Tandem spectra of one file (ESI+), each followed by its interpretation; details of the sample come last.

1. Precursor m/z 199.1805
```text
55.055 (3)
72.045 (6) C3H6NO+
74.097 (100) C4H12N+
83.086 (5) C6H11+
100.076 (30) C5H10NO+ (C6H13N lost)
199.180 (23) C11H23N2O+ (precursor)
```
C11H23N2O+; most likely C11H22N2O as [M+H]+. No structure assigned. tR 243 s.
Structure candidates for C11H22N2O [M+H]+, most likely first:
  3-cyclohexyl-1,1-diethylurea, CCN(CC)C(=O)NC1CCCCC1, p=0.20
  other, p=0.80

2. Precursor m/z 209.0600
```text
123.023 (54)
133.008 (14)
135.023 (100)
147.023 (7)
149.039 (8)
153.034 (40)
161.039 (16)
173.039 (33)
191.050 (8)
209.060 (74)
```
Formula only (level 4): ion C14H9O2+; adduct uncertain. tR 243 s.

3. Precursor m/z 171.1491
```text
55.055 (10) C4H7+
72.045 (94) C3H6NO+ (C6H13N lost)
83.086 (24) C6H11+ (C3H8N2O lost)
89.071 (100) C3H9N2O+ (C6H10 lost)
171.149 (84) C9H19N2O+ (precursor)
```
C9H19N2O+; most likely C9H18N2O as [M+H]+. No structure assigned. tR 243 s.
Structure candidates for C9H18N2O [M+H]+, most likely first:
  3-Cyclohexyl-1,1-dimethylurea, CN(C)C(=O)NC1CCCCC1, p=0.28
  other, p=0.72

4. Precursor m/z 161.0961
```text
63.053 (6)
88.022 (8)
105.070 (8) C8H9+ (C3H4O lost)
107.096 (6)
116.053 (7)
119.086 (7) C9H11+ (C2H2O lost)
133.035 (52)
133.065 (100) C9H9O+ (C2H4 lost)
151.045 (25)
161.096 (66) C11H13O+ (precursor)
```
Ion formula C11H13O+; adduct and structure open. tR 244 s.
Structure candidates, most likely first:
  Ethyl 3-phenylpropionate, CCOC(=O)CCc1ccccc1 as [M+H-H2O]+, p=0.32
  3-(4-ethylphenyl)propanoic Acid, CCc1ccc(CCC(=O)O)cc1 as [M+H-H2O]+, p=0.04
  1-(4-ethylphenyl)prop-2-en-1-one, C=CC(=O)c1ccc(CC)cc1 as [M+H]+, p=0.04
  other, p=0.60

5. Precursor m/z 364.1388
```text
178.086 (45) C10H12NO2+
188.107 (50) C12H14NO+
206.117 (16)
228.065 (73) C13H10NO3+
228.102 (25) C14H14NO2+
246.076 (42) C13H12NO4+
256.097 (62) C15H14NO3+
274.107 (56) C15H16NO4+ (C3H6O3 lost)
318.097 (100) C16H16NO6+ (C2H6O lost)
336.106 (15)
```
C18H22NO7+; most likely C18H21NO7 as [M+H]+. No structure assigned. tR 245 s.

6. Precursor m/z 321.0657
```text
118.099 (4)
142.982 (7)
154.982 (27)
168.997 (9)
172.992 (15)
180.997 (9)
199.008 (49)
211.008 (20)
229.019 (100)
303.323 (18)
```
No confident match or formula. tR 247 s.

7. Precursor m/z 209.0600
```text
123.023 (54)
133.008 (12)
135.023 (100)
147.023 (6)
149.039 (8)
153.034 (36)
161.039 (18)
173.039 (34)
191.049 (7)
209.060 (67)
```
The ion is best explained as C14H9O2+. tR 248 s.

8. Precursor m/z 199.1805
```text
55.055 (2)
72.045 (6) C3H6NO+
74.097 (100) C4H12N+
83.086 (6) C6H11+
100.076 (30) C5H10NO+ (C6H13N lost)
199.181 (24) C11H23N2O+ (precursor)
```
C11H23N2O+; most likely C11H22N2O as [M+H]+. No structure assigned. tR 248 s.
Structure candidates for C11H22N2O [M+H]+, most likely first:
  3-cyclohexyl-1,1-diethylurea, CCN(CC)C(=O)NC1CCCCC1, p=0.20
  other, p=0.80

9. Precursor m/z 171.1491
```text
55.055 (8) C4H7+
72.045 (86) C3H6NO+ (C6H13N lost)
83.086 (25) C6H11+ (C3H8N2O lost)
89.071 (100) C3H9N2O+ (C6H10 lost)
171.149 (88) C9H19N2O+ (precursor)
```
C9H19N2O+; most likely C9H18N2O as [M+H]+. No structure assigned. tR 249 s.
Structure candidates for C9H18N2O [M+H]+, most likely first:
  3-Cyclohexyl-1,1-dimethylurea, CN(C)C(=O)NC1CCCCC1, p=0.28
  other, p=0.72

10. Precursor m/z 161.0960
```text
88.022 (11)
91.055 (8) C7H7+ (C4H6O lost)
103.024 (12)
119.086 (11) C9H11+ (C2H2O lost)
121.035 (8)
133.035 (51)
133.065 (100) C9H9O+ (C2H4 lost)
151.045 (23)
161.096 (64) C11H13O+ (precursor)
```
Ion formula C11H13O+; adduct and structure open. tR 249 s.
Structure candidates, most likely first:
  Ethyl 3-phenylpropionate, CCOC(=O)CCc1ccccc1 as [M+H-H2O]+, p=0.32
  3-(4-ethylphenyl)propanoic Acid, CCc1ccc(CCC(=O)O)cc1 as [M+H-H2O]+, p=0.04
  1-(4-ethylphenyl)prop-2-en-1-one, C=CC(=O)c1ccc(CC)cc1 as [M+H]+, p=0.04
  other, p=0.60

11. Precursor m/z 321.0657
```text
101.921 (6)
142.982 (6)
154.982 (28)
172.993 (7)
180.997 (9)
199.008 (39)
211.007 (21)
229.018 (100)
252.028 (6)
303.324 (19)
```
Unknown. tR 252 s.

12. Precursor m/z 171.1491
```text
55.055 (9) C4H7+
72.045 (90) C3H6NO+ (C6H13N lost)
83.086 (27) C6H11+ (C3H8N2O lost)
89.071 (100) C3H9N2O+ (C6H10 lost)
171.149 (89) C9H19N2O+ (precursor)
```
C9H19N2O+; most likely C9H18N2O as [M+H]+. No structure assigned. tR 254 s.
Structure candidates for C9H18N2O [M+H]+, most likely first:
  3-Cyclohexyl-1,1-dimethylurea, CN(C)C(=O)NC1CCCCC1, p=0.28
  other, p=0.72

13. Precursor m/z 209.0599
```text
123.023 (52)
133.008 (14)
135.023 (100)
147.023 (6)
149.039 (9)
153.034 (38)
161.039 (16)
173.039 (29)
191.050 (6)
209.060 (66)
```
The ion is best explained as C14H9O2+. tR 254 s.

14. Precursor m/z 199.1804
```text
72.045 (7) C3H6NO+
74.097 (100) C4H12N+
83.086 (5) C6H11+
100.076 (29) C5H10NO+ (C6H13N lost)
199.180 (22) C11H23N2O+ (precursor)
```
C11H23N2O+; most likely C11H22N2O as [M+H]+. No structure assigned. tR 254 s.
Structure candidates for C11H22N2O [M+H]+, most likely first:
  3-cyclohexyl-1,1-diethylurea, CCN(CC)C(=O)NC1CCCCC1, p=0.20
  other, p=0.80

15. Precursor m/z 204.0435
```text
81.045 (5) C4H5N2+
95.060 (8) C5H7N2+
122.071 (15) C6H8N3+ (H2O3S lost)
124.087 (4) C6H10N3+ (SO3 lost)
204.044 (100) C6H10N3O3S+ (precursor)
```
C6H10N3O3S+; most likely C6H9N3O3S as [M+H]+. No structure assigned. tR 254 s.

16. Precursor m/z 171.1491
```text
55.055 (9) C4H7+
72.045 (91) C3H6NO+ (C6H13N lost)
83.086 (25) C6H11+ (C3H8N2O lost)
89.071 (100) C3H9N2O+ (C6H10 lost)
116.972 (2)
171.149 (81) C9H19N2O+ (precursor)
```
C9H19N2O+; most likely C9H18N2O as [M+H]+. No structure assigned. tR 259 s.
Structure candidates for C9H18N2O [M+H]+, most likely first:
  3-Cyclohexyl-1,1-dimethylurea, CN(C)C(=O)NC1CCCCC1, p=0.28
  other, p=0.72

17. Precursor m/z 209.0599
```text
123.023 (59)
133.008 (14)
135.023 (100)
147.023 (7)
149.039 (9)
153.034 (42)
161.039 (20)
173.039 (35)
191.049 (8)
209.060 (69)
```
Formula only (level 4): ion C14H9O2+; adduct uncertain. tR 259 s.

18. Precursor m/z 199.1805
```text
55.055 (2)
72.045 (9) C3H6NO+
74.097 (100) C4H12N+
83.086 (7) C6H11+
100.076 (34) C5H10NO+ (C6H13N lost)
199.181 (23) C11H23N2O+ (precursor)
```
C11H23N2O+; most likely C11H22N2O as [M+H]+. No structure assigned. Class: Organic carbonic acids and derivatives. tR 260 s.
Structure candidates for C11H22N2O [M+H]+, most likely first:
  3-cyclohexyl-1,1-diethylurea, CCN(CC)C(=O)NC1CCCCC1, p=0.20
  other, p=0.80

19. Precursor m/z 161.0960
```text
88.022 (7)
105.071 (12) C8H9+ (C3H4O lost)
119.086 (8) C9H11+ (C2H2O lost)
123.023 (7)
131.085 (6) C10H11+ (CH2O lost)
133.035 (47)
133.065 (100) C9H9O+ (C2H4 lost)
151.045 (30)
161.096 (65) C11H13O+ (precursor)
```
Ion formula C11H13O+; adduct and structure open. tR 262 s.
Structure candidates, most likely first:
  Ethyl 3-phenylpropionate, CCOC(=O)CCc1ccccc1 as [M+H-H2O]+, p=0.32
  3-(4-ethylphenyl)propanoic Acid, CCc1ccc(CCC(=O)O)cc1 as [M+H-H2O]+, p=0.04
  1-(4-ethylphenyl)prop-2-en-1-one, C=CC(=O)c1ccc(CC)cc1 as [M+H]+, p=0.04
  other, p=0.60

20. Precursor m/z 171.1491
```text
55.055 (12) C4H7+
72.045 (94) C3H6NO+ (C6H13N lost)
83.086 (24) C6H11+ (C3H8N2O lost)
89.071 (100) C3H9N2O+ (C6H10 lost)
171.149 (87) C9H19N2O+ (precursor)
```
C9H19N2O+; most likely C9H18N2O as [M+H]+. No structure assigned. tR 264 s.
Structure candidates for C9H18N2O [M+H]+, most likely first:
  3-Cyclohexyl-1,1-dimethylurea, CN(C)C(=O)NC1CCCCC1, p=0.28
  other, p=0.72

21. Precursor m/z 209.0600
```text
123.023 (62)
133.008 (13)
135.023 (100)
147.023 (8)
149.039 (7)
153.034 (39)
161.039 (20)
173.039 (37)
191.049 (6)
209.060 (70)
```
Level 4: C14H9O2+. tR 265 s.

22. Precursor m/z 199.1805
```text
55.055 (2)
72.045 (6) C3H6NO+
74.097 (100) C4H12N+
83.086 (4)
100.076 (28) C5H10NO+ (C6H13N lost)
199.180 (25) C11H23N2O+ (precursor)
```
C11H23N2O+; most likely C11H22N2O as [M+H]+. No structure assigned. Class: Organic carbonic acids and derivatives. tR 265 s.
Structure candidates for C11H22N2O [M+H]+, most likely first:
  3-cyclohexyl-1,1-diethylurea, CCN(CC)C(=O)NC1CCCCC1, p=0.20
  other, p=0.80

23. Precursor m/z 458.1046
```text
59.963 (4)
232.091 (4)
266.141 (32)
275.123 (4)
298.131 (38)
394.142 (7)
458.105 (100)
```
Unassigned. tR 265 s.

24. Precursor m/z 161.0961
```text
103.024 (8)
115.005 (6)
119.085 (5) C9H11+ (C2H2O lost)
132.958 (8)
133.035 (40)
133.065 (100) C9H9O+ (C2H4 lost)
151.045 (18)
161.096 (58) C11H13O+ (precursor)
```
Ion formula C11H13O+; adduct and structure open. tR 267 s.
Structure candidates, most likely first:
  Ethyl 3-phenylpropionate, CCOC(=O)CCc1ccccc1 as [M+H-H2O]+, p=0.32
  3-(4-ethylphenyl)propanoic Acid, CCc1ccc(CCC(=O)O)cc1 as [M+H-H2O]+, p=0.04
  1-(4-ethylphenyl)prop-2-en-1-one, C=CC(=O)c1ccc(CC)cc1 as [M+H]+, p=0.04
  other, p=0.60

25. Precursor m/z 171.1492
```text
55.055 (10) C4H7+
72.045 (90) C3H6NO+ (C6H13N lost)
83.086 (26) C6H11+ (C3H8N2O lost)
89.071 (100) C3H9N2O+ (C6H10 lost)
171.149 (93) C9H19N2O+ (precursor)
```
C9H19N2O+; most likely C9H18N2O as [M+H]+. No structure assigned. tR 270 s.
Structure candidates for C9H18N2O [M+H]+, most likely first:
  3-Cyclohexyl-1,1-dimethylurea, CN(C)C(=O)NC1CCCCC1, p=0.28
  other, p=0.72

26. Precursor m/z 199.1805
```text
55.055 (2)
72.045 (7) C3H6NO+
74.097 (100) C4H12N+
83.086 (7) C6H11+
100.076 (28) C5H10NO+ (C6H13N lost)
199.181 (26) C11H23N2O+ (precursor)
```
C11H23N2O+; most likely C11H22N2O as [M+H]+. No structure assigned. tR 270 s.
Structure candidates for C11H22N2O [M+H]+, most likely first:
  3-cyclohexyl-1,1-diethylurea, CCN(CC)C(=O)NC1CCCCC1, p=0.20
  other, p=0.80

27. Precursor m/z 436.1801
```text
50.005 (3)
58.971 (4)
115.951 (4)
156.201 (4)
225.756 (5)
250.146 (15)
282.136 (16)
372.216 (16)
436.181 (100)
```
Unknown. tR 271 s.

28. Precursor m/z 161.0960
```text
91.054 (5) C7H7+ (C4H6O lost)
103.024 (6)
116.053 (6)
119.086 (7) C9H11+ (C2H2O lost)
121.035 (8)
133.035 (38)
133.065 (100) C9H9O+ (C2H4 lost)
133.102 (7) C10H13+ (CO lost)
151.045 (15)
161.096 (59) C11H13O+ (precursor)
```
Ion formula C11H13O+; adduct and structure open. tR 273 s.
Structure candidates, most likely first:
  Ethyl 3-phenylpropionate, CCOC(=O)CCc1ccccc1 as [M+H-H2O]+, p=0.32
  3-(4-ethylphenyl)propanoic Acid, CCc1ccc(CCC(=O)O)cc1 as [M+H-H2O]+, p=0.04
  1-(4-ethylphenyl)prop-2-en-1-one, C=CC(=O)c1ccc(CC)cc1 as [M+H]+, p=0.04
  other, p=0.60

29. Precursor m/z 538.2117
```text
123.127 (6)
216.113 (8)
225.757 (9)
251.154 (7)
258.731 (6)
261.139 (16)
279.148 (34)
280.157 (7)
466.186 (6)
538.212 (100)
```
Not annotated. tR 275 s.

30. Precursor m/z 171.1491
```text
55.055 (12) C4H7+
72.045 (91) C3H6NO+ (C6H13N lost)
83.086 (26) C6H11+ (C3H8N2O lost)
89.071 (100) C3H9N2O+ (C6H10 lost)
171.149 (90) C9H19N2O+ (precursor)
```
C9H19N2O+; most likely C9H18N2O as [M+H]+. No structure assigned. tR 275 s.
Structure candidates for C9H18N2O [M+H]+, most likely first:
  3-Cyclohexyl-1,1-dimethylurea, CN(C)C(=O)NC1CCCCC1, p=0.28
  other, p=0.72

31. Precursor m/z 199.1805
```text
72.045 (6) C3H6NO+
74.097 (100) C4H12N+
83.086 (6) C6H11+
100.076 (29) C5H10NO+ (C6H13N lost)
199.180 (19) C11H23N2O+ (precursor)
```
C11H23N2O+; most likely C11H22N2O as [M+H]+. No structure assigned. tR 276 s.
Structure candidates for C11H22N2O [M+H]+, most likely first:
  3-cyclohexyl-1,1-diethylurea, CCN(CC)C(=O)NC1CCCCC1, p=0.20
  other, p=0.80

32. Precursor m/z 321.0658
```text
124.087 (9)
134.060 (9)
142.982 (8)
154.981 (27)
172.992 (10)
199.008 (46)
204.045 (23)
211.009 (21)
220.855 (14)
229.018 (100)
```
Unassigned. tR 276 s.

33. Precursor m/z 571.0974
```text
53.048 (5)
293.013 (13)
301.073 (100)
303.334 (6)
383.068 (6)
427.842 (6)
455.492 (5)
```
No annotation. tR 278 s.

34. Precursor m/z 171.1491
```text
55.055 (11) C4H7+
72.045 (87) C3H6NO+ (C6H13N lost)
83.086 (25) C6H11+ (C3H8N2O lost)
89.071 (100) C3H9N2O+ (C6H10 lost)
171.149 (88) C9H19N2O+ (precursor)
```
C9H19N2O+; most likely C9H18N2O as [M+H]+. No structure assigned. tR 280 s.
Structure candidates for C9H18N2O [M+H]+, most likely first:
  3-Cyclohexyl-1,1-dimethylurea, CN(C)C(=O)NC1CCCCC1, p=0.28
  other, p=0.72

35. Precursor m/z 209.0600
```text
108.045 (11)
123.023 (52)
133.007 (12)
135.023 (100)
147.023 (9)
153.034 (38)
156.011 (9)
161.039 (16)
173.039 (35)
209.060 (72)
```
The ion is best explained as C14H9O2+. tR 281 s.

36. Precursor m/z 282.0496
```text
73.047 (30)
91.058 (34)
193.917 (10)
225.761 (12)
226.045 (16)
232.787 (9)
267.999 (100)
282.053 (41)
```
Not annotated. tR 282 s.

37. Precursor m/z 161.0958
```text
88.022 (9)
103.024 (6)
105.070 (9) C8H9+ (C3H4O lost)
119.086 (11) C9H11+ (C2H2O lost)
132.959 (6)
133.034 (30)
133.065 (100) C9H9O+ (C2H4 lost)
133.102 (6) C10H13+ (CO lost)
151.046 (10)
161.096 (70) C11H13O+ (precursor)
```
Ion formula C11H13O+; adduct and structure open. tR 282 s.
Structure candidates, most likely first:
  Ethyl 3-phenylpropionate, CCOC(=O)CCc1ccccc1 as [M+H-H2O]+, p=0.32
  3-(4-ethylphenyl)propanoic Acid, CCc1ccc(CCC(=O)O)cc1 as [M+H-H2O]+, p=0.04
  1-(4-ethylphenyl)prop-2-en-1-one, C=CC(=O)c1ccc(CC)cc1 as [M+H]+, p=0.04
  other, p=0.60

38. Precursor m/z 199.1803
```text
55.055 (2)
72.045 (6) C3H6NO+
74.097 (100) C4H12N+
83.086 (6) C6H11+
100.076 (31) C5H10NO+ (C6H13N lost)
199.181 (23) C11H23N2O+ (precursor)
```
C11H23N2O+; most likely C11H22N2O as [M+H]+. No structure assigned. tR 282 s.
Structure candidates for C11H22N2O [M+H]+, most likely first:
  3-cyclohexyl-1,1-diethylurea, CCN(CC)C(=O)NC1CCCCC1, p=0.20
  other, p=0.80

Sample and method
Acquired on: Q Exactive HF
Preparation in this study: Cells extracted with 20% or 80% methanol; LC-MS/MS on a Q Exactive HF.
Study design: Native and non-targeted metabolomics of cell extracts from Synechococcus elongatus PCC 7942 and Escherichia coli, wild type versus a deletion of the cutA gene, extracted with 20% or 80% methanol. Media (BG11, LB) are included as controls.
This injection: run type: pooled QC
Title: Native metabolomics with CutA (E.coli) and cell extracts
